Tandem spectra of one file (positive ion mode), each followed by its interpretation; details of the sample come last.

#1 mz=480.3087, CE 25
339.290 | 1.00 C21H39O3+ (loss of C2H8NO4P)
313.358 | 0.57
462.453 | 0.35
296.332 | 0.33 C20H42N+ (loss of C3H5O7P)
104.107 | 0.31
168.114 | 0.11
240.098 | 0.09
308.294 | 0.08
86.097 | 0.07
155.010 | 0.07 C3H8O5P+
215.094 | 0.05
193.144 | 0.05 C9H21O4+
115.087 | 0.05
184.073 | 0.05
228.126 | 0.04
95.086 | 0.04 C7H11+
LPE 18:1, C23H46NO7P, [M+H]+; lysophosphatidylethanolamine by its class-specific fragments. RT = 1.9 min

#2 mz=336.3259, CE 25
336.328 | 1.00 C22H42NO+ (precursor)
95.086 | 0.71 C7H11+
319.299 | 0.51
109.102 | 0.48 C8H13+
301.290 | 0.45 C22H37+ (loss of H2O + NH3)
83.086 | 0.44 C6H11+
81.070 | 0.38 C6H9+
97.101 | 0.37 C7H13+
123.117 | 0.37 C9H15+
161.132 | 0.31
176.205 | 0.29
145.119 | 0.29
Ion formula C22H42NO+; adduct and structure open. Confidence 0.99. RT = 2.0 min

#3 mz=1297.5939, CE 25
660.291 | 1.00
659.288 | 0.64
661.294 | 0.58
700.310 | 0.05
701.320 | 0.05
Not annotated. RT = 2.0 min

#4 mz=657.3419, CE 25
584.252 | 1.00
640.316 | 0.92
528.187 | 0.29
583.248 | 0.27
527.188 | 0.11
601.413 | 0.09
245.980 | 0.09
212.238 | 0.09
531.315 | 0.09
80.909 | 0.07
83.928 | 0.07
Not annotated. RT = 2.0 min

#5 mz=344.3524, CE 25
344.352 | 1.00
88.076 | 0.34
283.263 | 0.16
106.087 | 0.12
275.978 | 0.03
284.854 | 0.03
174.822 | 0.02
Ion formula C21H46NO2+; adduct and structure open. Confidence 0.99. RT = 2.1 min

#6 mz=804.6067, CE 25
89.060 | 1.00 C4H9O2+
133.086 | 0.64 C6H13O3+
177.113 | 0.22 C8H17O4+
85.102 | 0.15 C6H13+
87.045 | 0.11 C4H7O2+
285.282 | 0.08
254.181 | 0.07
308.959 | 0.07
340.318 | 0.06
C40H86NO14+; most likely C40H82O14 as [M+NH4]+. No structure assigned. Confidence 0.91. RT = 2.2 min.
Ranked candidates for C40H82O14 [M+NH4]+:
- CCCCCCCCCCCCCCOCCOCCOCCOCCOCCOCCOCCOCCOCCOCCOCCOCCOCCO 49%
- none of these 51%

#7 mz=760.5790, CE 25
89.060 | 1.00 C4H9O2+
133.086 | 0.77 C6H13O3+
85.102 | 0.18 C6H13+
177.112 | 0.15 C8H17O4+
87.045 | 0.12 C4H7O2+
117.092 | 0.10 C6H13O2+
396.933 | 0.07
97.102 | 0.06 C7H13+
200.897 | 0.06
184.074 | 0.06
113.133 | 0.05 C8H17+
102.003 | 0.05
213.000 | 0.05
C38H82NO13+; most likely C38H78O13 as [M+NH4]+. No structure assigned. Likely class: Organooxygen compounds. Confidence 0.94. RT = 2.3 min.
Ranked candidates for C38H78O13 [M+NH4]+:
- CCCCCCCCCCCCCCOCCOCCOCCOCCOCCOCCOCCOCCOCCOCCOCCOCCO 30%
- none of these 70%

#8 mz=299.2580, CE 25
299.258 | 1.00 C18H35O3+ (precursor)
109.101 | 0.17 C8H13+ (loss of C10H22O3)
95.086 | 0.14 C7H11+
97.102 | 0.10 C7H13+
85.102 | 0.10 C6H13+
81.070 | 0.10 C6H9+
83.086 | 0.08 C6H11+
207.760 | 0.06
78.935 | 0.06
230.765 | 0.06
278.229 | 0.06
Ion formula C18H35O3+; adduct and structure open. Confidence 1.00. RT = 2.4 min

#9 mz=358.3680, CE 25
358.368 | 1.00 C22H48NO2+ (precursor)
340.358 | 0.01 C22H46NO+ (loss of H2O)
106.087 | 0.01
88.076 | 0.01
Ion formula C22H48NO2+; adduct and structure open. Confidence 1.00. RT = 2.4 min

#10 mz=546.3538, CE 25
104.108 | 1.00 C5H14NO+
487.280 | 0.93 C23H45NaO7P+ (loss of C3H9N)
546.353 | 0.26 C26H54NNaO7P+ (precursor)
146.982 | 0.12 C2H5NaO4P+
86.097 | 0.12 C5H12N+
341.305 | 0.06
LPC 18:0, C26H54NO7P, [M+Na]+ (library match). The spectrum gives chain length, not branching or attachment site. RT = 2.5 min

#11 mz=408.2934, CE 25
136.043 | 1.00 C4H10NO2S+
81.071 | 0.76 C6H9+
95.086 | 0.46 C7H11+
121.102 | 0.45 C9H13+
109.102 | 0.36 C8H13+
149.133 | 0.31 C11H17+
123.117 | 0.29 C9H15+
135.117 | 0.25 C10H15+
107.086 | 0.22 C8H11+
119.017 | 0.18 C4H7O2S+
93.071 | 0.15 C7H9+
163.148 | 0.13 C12H19+
137.133 | 0.09 C10H17+
105.070 | 0.08 C8H9+
147.116 | 0.07
97.102 | 0.07 C7H13+
161.133 | 0.07 C12H17+
139.087 | 0.06
102.056 | 0.06 C4H8NO2+
88.022 | 0.06 C3H6NS+
210.972 | 0.04
C24H42NO2S+; most likely C24H41NO2S as [M+H]+. No structure assigned. Confidence 0.97. RT = 2.5 min.
Ranked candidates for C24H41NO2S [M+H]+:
- COC(=O)C(N)CSCC=C(C)CCC=C(C)CCC=C(C)CCC=C(C)C 37%
- COC(=O)C(CS)NCC=C(C)CCC=C(C)CCC=C(C)CCC=C(C)C 4%
- COC(=O)C(N)CSC(C=C(C)CCC=C(C)C)CC=C(C)CCC=C(C)C 3%
- none of these 56%

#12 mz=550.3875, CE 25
184.073 | 1.00 C5H15NO4P+
104.107 | 0.60 C5H14NO+
550.390 | 0.24 C28H57NO7P+ (precursor)
86.097 | 0.05 C5H12N+
lysophosphatidylcholine; LPC 20:1; C28H56NO7P; [M+H]+. Double-bond position and branching are not determined. RT = 2.6 min

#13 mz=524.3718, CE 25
184.073 | 1.00 C5H15NO4P+
104.107 | 0.82 C5H14NO+
524.371 | 0.32 C26H55NO7P+ (precursor)
506.361 | 0.10
86.097 | 0.07 C5H12N+
lysophosphatidylcholine; LPC 18:0; C26H54NO7P; [M+H]+. The spectrum gives chain length, not branching or attachment site. RT = 2.6 min

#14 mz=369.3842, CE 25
100.076 | 1.00 C5H10NO+
369.384 | 0.82 C23H49N2O+ (precursor)
352.357 | 0.18
Ion formula C23H49N2O+; adduct and structure open. Confidence 0.99. RT = 2.6 min

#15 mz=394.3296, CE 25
394.331 | 1.00 C22H45NNaO3+ (precursor)
110.058 | 0.11 C4H9NNaO+
195.125 | 0.03
83.080 | 0.03
189.006 | 0.03
C22H45NNaO3+; most likely C22H45NO3 as [M+Na]+. No structure assigned. Another ion of the same compound would help confirm this. Confidence 0.93. RT = 2.8 min

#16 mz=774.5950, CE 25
89.060 | 1.00 C4H9O2+
133.087 | 0.70 C6H13O3+
177.113 | 0.26 C8H17O4+
85.102 | 0.15 C6H13+
184.074 | 0.13 C9H12O4+•
207.933 | 0.11
435.051 | 0.10
272.257 | 0.10
98.931 | 0.09
C39H84NO13+; most likely C39H80O13 as [M+NH4]+. No structure assigned. Likely class: Organooxygen compounds. Confidence 0.94. RT = 2.8 min.
Ranked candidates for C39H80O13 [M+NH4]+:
- CCCCCCCCCCCCCCCOCCOCCOCCOCCOCCOCCOCCOCCOCCOCCOCCOCCO 49%
- none of these 51%

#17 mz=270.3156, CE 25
270.316 | 1.00 C18H40N+ (precursor)
85.102 | 0.09 C6H13+ (loss of C12H27N)
99.117 | 0.01 C7H15+ (loss of C11H25N)
252.204 | 0.01
Ion formula C18H40N+; adduct and structure open. Likely class: Organonitrogen compounds. Confidence 1.00. RT = 2.8 min

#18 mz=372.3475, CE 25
88.076 | 1.00 C4H10NO+
372.347 | 0.56 C22H46NO3+ (precursor)
311.294 | 0.41
106.087 | 0.26 C4H12NO2+
C22H46NO3+; most likely C22H45NO3 as [M+H]+. No structure assigned. Likely class: Fatty Acyls. Confidence 0.99. RT = 2.8 min.
Ranked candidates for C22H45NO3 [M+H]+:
- N,N-bis(2-hydroxyethyl)octadecanamide, CCCCCCCCCCCCCCCCCC(=O)N(CCO)CCO 28%
- 2-(2-hydroxyethylamino)ethyl octadecanoate, CCCCCCCCCCCCCCCCCC(=O)OCCNCCO 24%
- none of these 48%

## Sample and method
MS platform: Thermo Q Exactive Orbitrap
This injection: method: positive ion mode; run type: pooled QC; sample source: Renal cancer cells (RCC4) Factor Value[Ion; chromatography: Reversed phase; ACQUITY UPLC CSH C18 (150 x 2.1mm,1.7um)
Study: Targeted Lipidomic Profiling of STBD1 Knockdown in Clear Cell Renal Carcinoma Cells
